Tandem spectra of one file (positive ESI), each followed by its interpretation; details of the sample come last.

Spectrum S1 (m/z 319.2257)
319.2270; 10000 C20H31O3+ (precursor)
273.2205; 1687 C19H29O+
301.2155; 1331 C20H29O2+
263.1634; 1024 C16H23O3+
255.2100; 631 C19H27+
209.1167; 606 C12H17O3+
201.1633; 431 C15H21+
143.0698; 412 C7H11O3+
205.1580; 317 C14H21O+
177.1633; 314 C13H21+
123.1164; 293 C9H15+
157.0860; 282 C8H13O3+
149.1319; 281 C11H17+
223.1318; 237 C13H19O3+
151.1114; 232 C10H15O+
283.2050; 219 C20H27O+
109.1007; 200 C8H13+
111.1164; 187 C8H15+
Annotation?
C20H31O3+; most likely C20H30O3 as [M+H]+. No structure assigned. (p = 0.85). Retention time: 9.6 min.
Candidates for C20H30O3 [M+H]+, with the chance of each: Steviol, C=C1CC23CCC4C(C)(C(=O)O)CCCC4(C)C2CCC1(O)C3: 0.17; C=C1C=CC2C(C)(C)CCCC2(C)C12CCC(C)(CC(=O)O)O2: 0.13; something else: 0.70

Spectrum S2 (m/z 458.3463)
133.0854; 10000
165.0904; 9194 C10H13O2+
89.0591; 8184
315.1790; 7344 C16H27O6+
121.0642; 7075 C8H9O+
291.2308; 5527
209.1168; 3535 C12H17O3+
247.2047; 3193 C17H27O+
71.0850; 2443 C5H11+
147.0795; 1957 C10H11O+
85.1007; 1655 C6H13+
177.1109; 1647
149.0945; 1332
227.1261; 1105 C12H19O4+
271.1529; 970 C14H23O5+
174.1475; 903 C9H20NO2+
139.0743; 896 C8H11O2+
107.0694; 840 C4H11O3+
Identity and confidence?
Ion formula C25H48NO6+; adduct and structure open. (p = 1.00). Retention time: 10.0 min.

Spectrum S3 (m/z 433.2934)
143.0698; 10000 C7H11O3+
125.0593; 1168 C7H9O2+
83.0487; 837 C5H7O+
135.1165; 836 C10H15+
175.1477; 831 C13H19+
133.1005; 640 C10H13+
107.0851; 612 C8H11+
109.1006; 602 C8H13+
121.1008; 565 C9H13+
119.0848; 561 C9H11+
415.2766; 551
95.0850; 534 C7H11+
159.1163; 521 C12H15+
97.0643; 519 C6H9O+
147.1163; 501 C11H15+
273.2201; 500 C19H29O+
161.1322; 479 C12H17+
235.1689; 469 C15H23O2+
Which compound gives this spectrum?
Ion formula C26H41O5+; adduct and structure open. (p = 1.00). Retention time: 10.0 min.

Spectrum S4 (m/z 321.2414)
163.1476; 10000 C12H19+
303.2310; 9678 C20H31O2+
203.1788; 2839 C15H23+
243.2099; 2417 C18H27+
149.1320; 1881 C11H17+
157.0854; 1869 C8H13O3+
189.1631; 1610 C14H21+
95.0851; 1047 C7H11+
183.1012; 1002 C10H15O3+
109.1007; 988 C8H13+
147.1164; 890 C11H15+
247.1688; 886 C16H23O2+
285.2204; 875 C20H29O+
119.0851; 839 C9H11+
161.1319; 812 C12H17+
156.1378; 798
233.1526; 689 C15H21O2+
187.1474; 668 C14H19+
What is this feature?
C20H33O3+; most likely C20H32O3 as [M+H]+. No structure assigned. Class: Prenol lipids. (p = 0.93). Retention time: 10.0 min.
Candidates for C20H32O3 [M+H]+, with the chance of each: Grindelic acid, CC1=CCC2C(C)(C)CCCC2(C)C12CCC(C)(CC(=O)O)O2: 0.39; something else: 0.61

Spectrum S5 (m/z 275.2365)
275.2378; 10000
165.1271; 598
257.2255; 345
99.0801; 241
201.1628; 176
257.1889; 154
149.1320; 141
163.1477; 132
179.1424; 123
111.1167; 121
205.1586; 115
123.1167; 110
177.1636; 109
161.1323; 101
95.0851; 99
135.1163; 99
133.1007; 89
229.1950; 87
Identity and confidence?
Unknown. Retention time: 10.5 min.

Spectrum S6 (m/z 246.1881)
100.0752; 10000 C5H10NO+
246.1876; 5073 C13H28NOS+ (precursor)
134.0630; 1216 C5H12NOS+
72.0440; 845 C3H6NO+
What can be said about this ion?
Ion formula probably C13H28NOS+. (p = 0.90). Retention time: 10.5 min.
Candidates for C13H27NOS [M+H]+, with the chance of each: S-octyl N,N-diethylcarbamothioate, CCCCCCCCSC(=O)N(CC)CC: 0.49; something else: 0.51

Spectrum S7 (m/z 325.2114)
325.2117; 10000 C17H29N2O4+ (precursor)
293.1853; 2854 C16H25N2O3+
295.2010; 1409 C16H27N2O3+
223.1436; 1161 C12H19N2O2+
138.1273; 575 C9H16N+
182.1172; 382 C10H16NO2+
269.1854; 315 C14H25N2O3+
144.1017; 235 C7H14NO2+
263.1753; 167 C15H23N2O2+
209.1277; 134 C11H17N2O2+
Annotation?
C17H29N2O4+; most likely C17H28N2O4 as [M+H]+. No structure assigned. (p = 0.86). Retention time: 11.0 min.

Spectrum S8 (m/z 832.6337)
89.0593; 10000 C4H9O2+
133.0856; 8477 C6H13O3+
177.1115; 1935 C8H17O4+
117.0906; 1901 C6H13O2+
85.1011; 1743 C6H13+
87.0440; 1401 C4H7O2+
97.1008; 1353 C7H13+
95.0850; 994 C7H11+
107.0701; 906 C4H11O3+
147.1178; 599
523.6977; 573
208.1851; 561
362.1964; 553
186.1332; 537
276.0925; 532
794.8464; 532
99.1168; 524 C7H15+
109.1013; 517 C8H13+
Best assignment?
C42H90NO14+; most likely C42H86O14 as [M+NH4]+. No structure assigned. (p = 0.92). Retention time: 11.0 min.
Candidates for C42H86O14 [M+NH4]+, with the chance of each: CCCCCCCCCCCCCCCCOCCOCCOCCOCCOCCOCCOCCOCCOCCOCCOCCOCCOCCO: 0.30; something else: 0.70

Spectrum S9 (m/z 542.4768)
111.1164; 10000 C8H15+
151.1111; 6860 C10H15O+
107.0851; 6528 C8H11+
199.1683; 5225 C12H23O2+
109.1011; 1131 C8H13+
99.0805; 1013 C6H11O+
69.0704; 899 C5H9+
133.1010; 660 C10H13+
133.0858; 656
81.0700; 629 C6H9+
123.1167; 620 C9H15+
129.1274; 549 C8H17O+
281.8411; 425
359.7182; 421
412.4632; 410
What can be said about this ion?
Best formula C32H60O5 as [M+NH4]+; not identified further. Retention time: 11.8 min.

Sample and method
Source given for the study: environmental samples
Instrument: LTQ Orbitrap Elite
Study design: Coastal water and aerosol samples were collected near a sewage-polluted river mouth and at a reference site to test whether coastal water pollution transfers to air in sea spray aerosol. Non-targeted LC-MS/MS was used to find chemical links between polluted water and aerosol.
Sample: material: sea spray aerosol on filter
Dataset: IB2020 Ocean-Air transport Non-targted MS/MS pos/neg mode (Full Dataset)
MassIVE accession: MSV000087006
